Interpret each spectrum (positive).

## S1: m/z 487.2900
186.0875 : 100 "C7H12N3O3+", 86.0965 : 82 "C5H12N+", 72.0810 : 55 "C4H10N+", 70.0654 : 37 "C4H8N+", 285.1548 : 32 "C12H21N4O4+", 169.0607 : 28 "C7H9N2O3+", 75.0555 : 21 "C2H7N2O+", 213.1632 : 13 "C16H21+", 243.1336 : 12, 185.1653 : 12 "C10H21N2O+", 187.1106 : 12, 84.0453 : 11 "C4H6NO+", 228.1383 : 11 "C15H18NO+", 242.1493 : 11 "C11H20N3O3+"
Identity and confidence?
Likely formula C21H38N6O7 ([M+H]+, ion C21H39N6O7+). Likely class: Carboxylic acids and derivatives. Estimated probability 0.93. RT 1.7 min.

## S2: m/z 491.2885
70.0654 : 100 "C4H8N+", 279.1332 : 76 "C14H19N2O4+", 86.0964 : 48 "C5H12N+", 72.0810 : 21 "C4H10N+", 280.1359 : 14, 120.0808 : 13 "C8H10N+", 185.1650 : 12 "C10H21N2O+", 136.0759 : 7 "C8H10NO+", 116.0707 : 5 "C5H10NO2+", 133.0608 : 5 "C4H9N2O3+", 213.1600 : 5 "C11H21N2O2+", 247.1457 : 4 "C14H19N2O2+", 71.0687 : 4, 110.0713 : 4 "C5H8N3+"
What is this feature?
Likely formula C25H38N4O6 ([M+H]+, ion C25H39N4O6+). Estimated probability 0.97. RT 2.2 min.
Possible structures for C25H38N4O6 [M+H]+ (probability): CCC(C)C(N)C(=O)NC(C(=O)N1CCCC1C(=O)NC(Cc1ccc(O)cc1)C(=O)O)C(C)C (in silico) 0.08; CCC(C)C(NC(=O)C(N)C(C)C)C(=O)N1CCCC1C(=O)NC(Cc1ccc(O)cc1)C(=O)O (in silico) 0.03; something else 0.89

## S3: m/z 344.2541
72.0810 : 100 "C4H10N+", 86.0965 : 91 "C5H12N+", 171.1491 : 53 "C9H19N2O+", 146.1176 : 39 "C7H16NO2+", 70.0654 : 34 "C4H8N+", 199.1445 : 22 "C10H19N2O2+", 173.1314 : 20 "C13H17+", 120.0809 : 16 "C8H10N+", 158.1562 : 13, 185.1648 : 12 "C10H21N2O+", 309.1890 : 10, 193.1588 : 9 "C13H21O+", 136.0760 : 9 "C8H10NO+", 81.0701 : 8 "C6H9+"
Identity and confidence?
Likely formula C17H33N3O4 ([M+H]+, ion C17H34N3O4+). Estimated probability 0.94. RT 2.8 min.
Possible structures for C17H33N3O4 [M+H]+ (probability): CCC(C)C(NC(=O)C(NC(=O)C(N)C(C)C)C(C)C)C(=O)OC (in silico) 0.10; something else 0.90

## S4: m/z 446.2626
86.0965 : 100 "C5H12N+", 72.0810 : 88 "C4H10N+", 70.0654 : 22 "C4H8N+", 201.1236 : 19 "C9H17N2O3+", 74.0602 : 19 "C3H8NO+", 219.1344 : 16 "C9H19N2O4+", 214.1186 : 14 "C9H16N3O3+", 215.1393 : 14 "C10H19N2O3+", 228.1343 : 11 "C10H18N3O3+", 229.1220 : 11 "C15H17O2+", 173.1285 : 11 "C8H17N2O2+", 187.1082 : 11 "C8H15N2O3+", 233.1491 : 11 "C10H21N2O4+", 217.1183 : 10 "C9H17N2O4+"
Annotation?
Likely formula C19H35N5O7 ([M+H]+, ion C19H36N5O7+). Estimated probability 0.93. RT 1.6 min.

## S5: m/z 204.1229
86.0965 : 100 "C5H12N+", 132.1021 : 51 "C6H14NO2+ loss of C3H4O2", 138.0552 : 27 "C7H8NO2+ loss of C2H10O2", 72.0810 : 26 "C4H10N+", 84.0808 : 20 "C5H10N+", 126.0551 : 16 "C6H8NO2+ loss of C3H10O2", 87.0997 : 15, 157.1336 : 13, 144.0657 : 13 "C6H10NO3+ loss of C3H8O", 129.1024 : 12, 84.0445 : 11 "C4H6NO+", 158.1176 : 10 "C8H16NO2+ loss of CH2O2", 133.1056 : 9, 120.0809 : 9 "C8H10N+ loss of CH8O4"
Which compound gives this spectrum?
The ion is C9H18NO4+. Estimated probability 1.00. RT 0.6 min.

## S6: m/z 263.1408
104.0528 : 100 "C4H10NS+", 72.0810 : 93 "C4H10N+", 120.0809 : 69 "C8H10N+", 116.0706 : 65 "C5H10NO2+", 56.0499 : 38 "C3H6N+", 86.0964 : 30 "C5H12N+", 70.0654 : 23 "C4H8N+", 166.0861 : 14 "C9H12NO2+ loss of C2H11NOS", 263.1408 : 13 "C11H23N2O3S+ (precursor)", 61.0110 : 10 "C2H5S+", 84.0816 : 9 "C5H10N+", 188.0707 : 8, 215.1424 : 8, 129.1025 : 7 "C6H13N2O+"
Annotation?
The ion is C11H23N2O3S+. Estimated probability 0.95. RT 1.7 min.

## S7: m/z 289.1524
86.0965 : 100 "C5H12N+", 70.0654 : 76 "C4H8N+", 120.0810 : 73 "C8H10N+", 72.0811 : 53 "C4H10N+", 152.0727 : 48, 84.0809 : 46 "C5H10N+", 159.0768 : 31 "C6H11N2O3+", 129.1041 : 28, 85.0294 : 27 "C4H5O2+", 84.0454 : 25 "C4H6NO+", 141.0681 : 25, 110.0725 : 25, 109.0661 : 23, 74.0610 : 22 "C3H8NO+"
Which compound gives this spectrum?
Likely formula C14H22N2O3 ([M+Na]+, ion C14H22N2NaO3+). This ion alone may not settle the call. Estimated probability 0.92. RT 1.4 min.

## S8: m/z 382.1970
110.0714 : 100 "C5H8N3+", 72.0810 : 81 "C4H10N+", 173.1287 : 71 "C8H17N2O2+", 223.1555 : 60 "C10H23O5+", 136.0760 : 56 "C8H10NO+", 201.1237 : 52 "C9H17N2O3+", 86.0965 : 47 "C5H12N+", 237.1232 : 45 "C12H17N2O3+", 128.1071 : 43 "C7H14NO+", 251.1503 : 39 "C11H23O6+", 74.0602 : 37 "C3H8NO+", 120.0810 : 30 "C8H10N+", 182.0816 : 27 "C9H12NO3+", 189.0875 : 26 "C7H13N2O4+"
What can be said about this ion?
Likely formula C18H27N3O6 ([M+H]+, ion C18H28N3O6+). Likely class: Polypeptides. Estimated probability 0.96. RT 1.5 min.
Possible structures for C18H27N3O6 [M+H]+ (probability): Val-Thr-Tyr, CC(C)C(N)C(=O)NC(C(=O)NC(Cc1ccc(O)cc1)C(=O)O)C(C)O 0.52; Thr-Val-Tyr, CC(C)C(NC(=O)C(N)C(C)O)C(=O)NC(Cc1ccc(O)cc1)C(=O)O 0.03; something else 0.45

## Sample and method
Organism or sample type: Mus musculus
Instrument: Q-Exactive
Preparation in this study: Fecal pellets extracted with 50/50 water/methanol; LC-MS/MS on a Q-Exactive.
Material: feces
Dose: 6 weeks
Latitude and longitude as deposited: 32.84 N, 117.26 W
Setting: In chamber
Extract: 50/50 water/methanol
Cage: 6
Time: collection 4
Medium: high-fat diet
Genotype: LDLR knockout
Treatment: intermittent hypoxia (IHH)
Study: Mouse Fecal Metabolites
